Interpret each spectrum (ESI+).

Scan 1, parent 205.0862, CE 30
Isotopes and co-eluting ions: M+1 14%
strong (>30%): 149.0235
Composition C12H13O3+; not identified further. May be an in-source fragment. (p = 0.96). Retention time: 110 s.
Fragment ions: m/z 149.0235 C8H5O3+

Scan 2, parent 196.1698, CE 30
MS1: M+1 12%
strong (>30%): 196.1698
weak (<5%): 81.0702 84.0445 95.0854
Composition C12H22NO+; not identified further. (p = 1.00). Retention time: 111 s.
Fragment ions: m/z 196.1698 precursor; m/z 95.0854 C7H11+; m/z 84.0445 C4H6NO+; m/z 81.0702 C6H9+

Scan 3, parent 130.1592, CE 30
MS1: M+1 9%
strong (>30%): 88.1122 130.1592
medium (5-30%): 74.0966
Composition C8H20N+; not identified further. Likely class: Organonitrogen compounds. (p = 1.00). Retention time: 112 s.
Fragment ions: m/z 130.1592 precursor; m/z 88.1122 C5H14N+; m/z 74.0966 C4H12N+

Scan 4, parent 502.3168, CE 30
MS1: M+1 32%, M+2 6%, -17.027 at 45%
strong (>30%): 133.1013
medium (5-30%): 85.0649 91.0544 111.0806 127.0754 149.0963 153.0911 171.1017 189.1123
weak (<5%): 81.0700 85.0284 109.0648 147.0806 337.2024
Level 3: C29H40O6 | [M+NH4]+ | c1(CCC)ccc(C2OC(CCC)C3OC(c4ccc(CCC)cc4)OC(C(O)CO)C3O2)cc1 or isomer. (Benzenoids > Benzene and substituted derivatives). Retention time: 112 s.
Fragment ions: m/z 189.1123 C9H17O4+; m/z 171.1017 C9H15O3+; m/z 153.0911 C9H13O2+; m/z 149.0963 C10H13O+; m/z 147.0806 C10H11O+; m/z 133.1013 C10H13+; m/z 109.0648 C7H9O+; m/z 91.0544 C7H7+; m/z 85.0649 C5H9O+

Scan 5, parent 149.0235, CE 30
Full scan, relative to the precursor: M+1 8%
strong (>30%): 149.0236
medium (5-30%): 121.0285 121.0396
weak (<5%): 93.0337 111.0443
Composition C8H5O3+; not identified further. (p = 1.00). Retention time: 112 s.
Fragment ions: m/z 149.0236 precursor; m/z 121.0285 C7H5O2+; m/z 93.0337 C6H5O+

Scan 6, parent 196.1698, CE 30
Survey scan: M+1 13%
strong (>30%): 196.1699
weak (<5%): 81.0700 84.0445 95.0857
Composition C12H22NO+; not identified further. (p = 1.00). Retention time: 113 s.
Fragment ions: m/z 196.1699 precursor; m/z 95.0857 C7H11+; m/z 84.0445 C4H6NO+; m/z 81.0700 C6H9+

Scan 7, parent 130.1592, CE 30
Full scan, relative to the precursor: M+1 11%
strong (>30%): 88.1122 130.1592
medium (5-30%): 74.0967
Composition C8H20N+; not identified further. Likely class: Organonitrogen compounds. (p = 1.00). Retention time: 115 s.
Fragment ions: m/z 130.1592 precursor; m/z 88.1122 C5H14N+; m/z 74.0967 C4H12N+

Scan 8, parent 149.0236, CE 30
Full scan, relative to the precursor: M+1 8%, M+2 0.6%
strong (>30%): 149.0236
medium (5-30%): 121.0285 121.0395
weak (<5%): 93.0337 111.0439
Composition C8H5O3+; not identified further. (p = 1.00). Retention time: 115 s.
Fragment ions: m/z 149.0236 precursor; m/z 121.0285 C7H5O2+; m/z 93.0337 C6H5O+

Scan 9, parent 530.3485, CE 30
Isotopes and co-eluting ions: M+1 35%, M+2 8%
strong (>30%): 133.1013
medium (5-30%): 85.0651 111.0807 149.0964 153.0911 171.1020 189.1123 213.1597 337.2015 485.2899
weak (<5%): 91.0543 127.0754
Composition C31H48NO6+; not identified further. (p = 0.97). Retention time: 115 s.
Fragment ions: m/z 485.2899 C29H41O6+; m/z 337.2015 C19H29O5+; m/z 189.1123 C9H17O4+; m/z 171.1020 C9H15O3+; m/z 153.0911 C9H13O2+; m/z 149.0964 C10H13O+; m/z 133.1013 C10H13+; m/z 127.0754 C7H11O2+; m/z 111.0807 C7H11O+; m/z 91.0543 C7H7+; m/z 85.0651 C5H9O+

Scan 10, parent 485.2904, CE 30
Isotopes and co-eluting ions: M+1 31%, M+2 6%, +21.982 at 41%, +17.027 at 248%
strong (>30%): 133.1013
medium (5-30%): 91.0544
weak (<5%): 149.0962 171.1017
Level 3: C29H40O6 | [M+H]+ | CCCc1ccc(C2OC(C(O)CO)C3OC(c4ccc(CCC)cc4)OC(CCC)C3O2)cc1 or isomer. Belongs to Benzenoids / Benzene and substituted derivatives. Retention time: 115 s.
Fragment ions: m/z 149.0962 C10H13O+; m/z 133.1013 C10H13+; m/z 91.0544 C7H7+

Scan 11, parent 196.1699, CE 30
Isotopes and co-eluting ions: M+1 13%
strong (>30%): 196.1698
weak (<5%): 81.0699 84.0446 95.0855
Composition C12H22NO+; not identified further. (p = 1.00). Retention time: 115 s.
Fragment ions: m/z 196.1698 precursor; m/z 95.0855 C7H11+; m/z 84.0446 C4H6NO+; m/z 81.0699 C6H9+

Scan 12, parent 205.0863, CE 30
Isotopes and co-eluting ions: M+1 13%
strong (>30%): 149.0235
Composition C12H13O3+; not identified further. May be an in-source fragment. (p = 0.98). Retention time: 116 s.
Fragment ions: m/z 149.0235 C8H5O3+

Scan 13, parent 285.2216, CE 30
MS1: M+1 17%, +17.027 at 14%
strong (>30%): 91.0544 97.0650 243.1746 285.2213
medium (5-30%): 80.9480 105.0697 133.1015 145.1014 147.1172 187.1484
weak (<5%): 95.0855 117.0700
Composition C20H29O+; not identified further. Likely class: Prenol lipids. (p = 0.99). Retention time: 117 s.
Fragment ions: m/z 285.2213 precursor; m/z 243.1746 C17H23O+; m/z 187.1484 C14H19+; m/z 147.1172 C11H15+; m/z 145.1014 C11H13+; m/z 133.1015 C10H13+; m/z 105.0697 C8H9+; m/z 97.0650 C6H9O+; m/z 91.0544 C7H7+

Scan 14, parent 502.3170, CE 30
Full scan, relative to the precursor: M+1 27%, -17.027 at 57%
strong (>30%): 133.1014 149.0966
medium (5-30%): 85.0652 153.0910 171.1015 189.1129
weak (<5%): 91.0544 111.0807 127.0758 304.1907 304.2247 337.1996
C29H40O6, [M+NH4]+: CCCc1ccc(C2OC(C(O)CO)C3OC(c4ccc(CCC)cc4)OC(CCC)C3O2)cc1 or an isomer (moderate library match). Belongs to Benzenoids / Benzene and substituted derivatives. Retention time: 117 s.
Fragment ions: m/z 189.1129 C9H17O4+; m/z 171.1015 C9H15O3+; m/z 153.0910 C9H13O2+; m/z 149.0966 C10H13O+; m/z 133.1014 C10H13+; m/z 91.0544 C7H7+; m/z 85.0652 C5H9O+

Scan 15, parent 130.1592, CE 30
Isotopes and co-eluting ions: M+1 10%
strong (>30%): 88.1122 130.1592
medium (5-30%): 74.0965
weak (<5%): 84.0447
Composition C8H20N+; not identified further. Likely class: Organonitrogen compounds. (p = 1.00). Retention time: 117 s.
Fragment ions: m/z 130.1592 precursor; m/z 88.1122 C5H14N+; m/z 74.0965 C4H12N+

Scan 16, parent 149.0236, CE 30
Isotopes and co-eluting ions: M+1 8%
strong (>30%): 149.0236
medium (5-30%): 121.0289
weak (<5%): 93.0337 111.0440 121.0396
Composition C8H5O3+; not identified further. (p = 1.00). Retention time: 117 s.
Fragment ions: m/z 149.0236 precursor; m/z 121.0289 C7H5O2+; m/z 93.0337 C6H5O+

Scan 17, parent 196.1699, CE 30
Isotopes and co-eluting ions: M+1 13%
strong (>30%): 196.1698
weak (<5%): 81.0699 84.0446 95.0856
Composition C12H22NO+; not identified further. (p = 1.00). Retention time: 118 s.
Fragment ions: m/z 196.1698 precursor; m/z 95.0856 C7H11+; m/z 84.0446 C4H6NO+; m/z 81.0699 C6H9+

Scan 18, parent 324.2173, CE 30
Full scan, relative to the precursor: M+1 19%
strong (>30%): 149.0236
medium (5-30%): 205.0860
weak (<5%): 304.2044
Composition C18H30NO4+; not identified further. Likely class: Benzene and substituted derivatives. (p = 0.98). Retention time: 118 s.
Fragment ions: m/z 149.0236 C8H5O3+

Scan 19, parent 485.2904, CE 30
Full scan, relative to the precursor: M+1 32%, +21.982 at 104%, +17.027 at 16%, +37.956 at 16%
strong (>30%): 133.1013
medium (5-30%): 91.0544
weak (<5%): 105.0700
[M+H]+ of C29H40O6; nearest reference CCCc1ccc(C2OC(C(O)CO)C3OC(c4ccc(CCC)cc4)OC(CCC)C3O2)cc1, or a close isomer. Belongs to Benzene and substituted derivatives. Retention time: 119 s.
Fragment ions: m/z 133.1013 C10H13+; m/z 105.0700 C8H9+; m/z 91.0544 C7H7+

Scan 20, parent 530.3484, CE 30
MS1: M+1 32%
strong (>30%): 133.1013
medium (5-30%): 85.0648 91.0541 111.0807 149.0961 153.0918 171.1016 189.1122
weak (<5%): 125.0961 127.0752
Composition C31H48NO6+; not identified further. (p = 0.97). Retention time: 119 s.
Fragment ions: m/z 189.1122 C9H17O4+; m/z 171.1016 C9H15O3+; m/z 153.0918 C9H13O2+; m/z 149.0961 C10H13O+; m/z 133.1013 C10H13+; m/z 127.0752 C7H11O2+; m/z 111.0807 C7H11O+; m/z 91.0541 C7H7+; m/z 85.0648 C5H9O+

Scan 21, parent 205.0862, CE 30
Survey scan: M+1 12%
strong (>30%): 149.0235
Composition C12H13O3+; not identified further. May be an in-source fragment. (p = 0.99). Retention time: 119 s.
Fragment ions: m/z 149.0235 C8H5O3+

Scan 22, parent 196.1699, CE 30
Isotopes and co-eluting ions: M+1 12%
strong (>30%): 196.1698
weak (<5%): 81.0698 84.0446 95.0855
Composition C12H22NO+; not identified further. (p = 1.00). Retention time: 120 s.
Fragment ions: m/z 196.1698 precursor; m/z 95.0855 C7H11+; m/z 84.0446 C4H6NO+; m/z 81.0698 C6H9+

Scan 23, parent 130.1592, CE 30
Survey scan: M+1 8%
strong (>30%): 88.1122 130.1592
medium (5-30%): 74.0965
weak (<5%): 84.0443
Composition C8H20N+; not identified further. (p = 1.00). Retention time: 120 s.
Fragment ions: m/z 130.1592 precursor; m/z 88.1122 C5H14N+; m/z 74.0965 C4H12N+

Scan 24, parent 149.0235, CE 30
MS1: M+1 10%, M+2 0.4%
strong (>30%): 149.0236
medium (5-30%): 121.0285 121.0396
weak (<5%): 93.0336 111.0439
Composition C8H5O3+; not identified further. (p = 1.00). Retention time: 120 s.
Fragment ions: m/z 149.0236 precursor; m/z 121.0285 C7H5O2+; m/z 93.0336 C6H5O+

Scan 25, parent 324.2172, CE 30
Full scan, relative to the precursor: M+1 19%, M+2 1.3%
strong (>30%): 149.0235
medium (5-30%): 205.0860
Composition C18H30NO4+; not identified further. Likely class: Benzene and substituted derivatives. (p = 0.92). Retention time: 121 s.
Fragment ions: m/z 149.0235 C8H5O3+
Structure candidates for C18H26O4 [M+NH4]+, most likely first: 10% Dipentyl phthalate, CCCCCOC(=O)c1ccccc1C(=O)OCCCCC; 90% other

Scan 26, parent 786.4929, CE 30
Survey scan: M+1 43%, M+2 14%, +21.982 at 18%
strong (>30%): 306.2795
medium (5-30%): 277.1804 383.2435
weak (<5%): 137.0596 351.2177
Unassigned. Retention time: 121 s.

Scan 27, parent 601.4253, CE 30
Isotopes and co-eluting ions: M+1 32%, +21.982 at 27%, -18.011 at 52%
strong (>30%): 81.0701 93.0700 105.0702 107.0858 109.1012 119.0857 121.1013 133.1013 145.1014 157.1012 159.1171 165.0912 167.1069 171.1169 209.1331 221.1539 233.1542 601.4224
C40H56O4, [M+H]+: Nostoxanthin or an isomer (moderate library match). CC(C=CC=C(C)C=CC1=C(C)CC(O)C(O)C1(C)C)=CC=CC=C(C)C=CC=C(C)C=CC1=C(C)CC(O)C(O)C1(C)C. Compound class: Lipids and lipid-like molecules > Prenol lipids. Retention time: 122 s.
Fragment ions: m/z 601.4224 precursor; m/z 209.1331 C16H17+; m/z 171.1169 C13H15+; m/z 159.1171 C12H15+; m/z 157.1012 C12H13+; m/z 145.1014 C11H13+; m/z 133.1013 C10H13+; m/z 121.1013 C9H13+; m/z 119.0857 C9H11+; m/z 109.1012 C8H13+; m/z 107.0858 C8H11+; m/z 105.0702 C8H9+; m/z 93.0700 C7H9+

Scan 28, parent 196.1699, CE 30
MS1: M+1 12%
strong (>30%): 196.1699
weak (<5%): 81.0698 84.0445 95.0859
Composition C12H22NO+; not identified further. (p = 1.00). Retention time: 122 s.
Fragment ions: m/z 196.1699 precursor; m/z 95.0859 C7H11+; m/z 84.0445 C4H6NO+; m/z 81.0698 C6H9+

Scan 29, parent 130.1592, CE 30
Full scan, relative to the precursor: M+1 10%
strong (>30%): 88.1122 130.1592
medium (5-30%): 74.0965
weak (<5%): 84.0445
Composition C8H20N+; not identified further. Likely class: Organonitrogen compounds. (p = 1.00). Retention time: 122 s.
Fragment ions: m/z 130.1592 precursor; m/z 88.1122 C5H14N+; m/z 74.0965 C4H12N+

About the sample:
Organism: Arabidopsis thaliana
Mass spectrometer: Thermo Q Exactive HF hybrid Orbitrap
This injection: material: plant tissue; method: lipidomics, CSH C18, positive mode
Title: Arabidopsis Nit1 knockout metabolomics
